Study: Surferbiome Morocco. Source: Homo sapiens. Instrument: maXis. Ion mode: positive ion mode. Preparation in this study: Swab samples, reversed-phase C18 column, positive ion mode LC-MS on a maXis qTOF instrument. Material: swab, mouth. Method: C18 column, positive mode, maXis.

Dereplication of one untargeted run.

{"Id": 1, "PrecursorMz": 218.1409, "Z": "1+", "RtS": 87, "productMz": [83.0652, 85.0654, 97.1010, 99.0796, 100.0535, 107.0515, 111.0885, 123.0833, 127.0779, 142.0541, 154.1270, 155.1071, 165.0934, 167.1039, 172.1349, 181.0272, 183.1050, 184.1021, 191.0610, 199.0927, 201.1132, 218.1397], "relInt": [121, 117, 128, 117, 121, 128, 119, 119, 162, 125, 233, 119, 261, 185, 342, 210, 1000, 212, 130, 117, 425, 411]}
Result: Ion formula C10H20NO4+; adduct and structure open.
Annotated peaks: m/z 218.1397 precursor; m/z 201.1132 C10H17O4+ loss of NH3; m/z 183.1050 C10H15O3+ loss of H2O + NH3; m/z 172.1349 C9H18NO2+ loss of CH2O2; m/z 165.0934 C10H13O2+ loss of 2 H2O + NH3; m/z 155.1071 C9H15O2+ loss of CH5NO2; m/z 127.0779 C7H11O2+ loss of C3H9NO2; m/z 107.0515 C7H7O+; m/z 99.0796 C6H11O+; m/z 97.1010 C7H13+; m/z 85.0654 C5H9O+

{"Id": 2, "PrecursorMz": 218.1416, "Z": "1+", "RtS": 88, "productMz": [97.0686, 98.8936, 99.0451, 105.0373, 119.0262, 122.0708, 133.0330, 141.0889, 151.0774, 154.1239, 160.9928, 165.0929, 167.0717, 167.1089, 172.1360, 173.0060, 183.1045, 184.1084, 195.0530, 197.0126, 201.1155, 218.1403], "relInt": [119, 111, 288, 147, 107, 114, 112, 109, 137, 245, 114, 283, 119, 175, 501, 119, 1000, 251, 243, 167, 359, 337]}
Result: Ion formula C10H20NO4+; adduct and structure open.
Annotated peaks: m/z 218.1403 precursor; m/z 201.1155 C10H17O4+ loss of NH3; m/z 183.1045 C10H15O3+ loss of H2O + NH3; m/z 172.1360 C9H18NO2+ loss of CH2O2; m/z 165.0929 C10H13O2+ loss of 2 H2O + NH3; m/z 154.1239 C9H16NO+ loss of CH2O2 + H2O; m/z 151.0774 C9H11O2+ loss of CH9NO2; m/z 99.0451 C5H7O2+

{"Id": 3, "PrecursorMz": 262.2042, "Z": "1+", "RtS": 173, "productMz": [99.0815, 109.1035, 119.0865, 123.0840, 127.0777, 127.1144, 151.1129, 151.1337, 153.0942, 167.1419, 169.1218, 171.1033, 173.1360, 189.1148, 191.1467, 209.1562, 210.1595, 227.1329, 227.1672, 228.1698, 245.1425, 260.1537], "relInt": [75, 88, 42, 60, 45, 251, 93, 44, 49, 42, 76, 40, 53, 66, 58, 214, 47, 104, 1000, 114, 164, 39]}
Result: Likely formula C13H24O4 ([M+NH4]+, ion C13H28NO4+).
Annotated peaks: m/z 227.1672 C13H23O3+ loss of H2O + NH3; m/z 209.1562 C13H21O2+ loss of 2 H2O + NH3; m/z 191.1467 C13H19O+ loss of H9NO3; m/z 189.1148 C9H17O4+ loss of C4H11N; m/z 151.1129 C10H15O+; m/z 127.1144 C8H15O+; m/z 127.0777 C7H11O2+; m/z 119.0865 C9H11+; m/z 109.1035 C8H13+; m/z 99.0815 C6H11O+
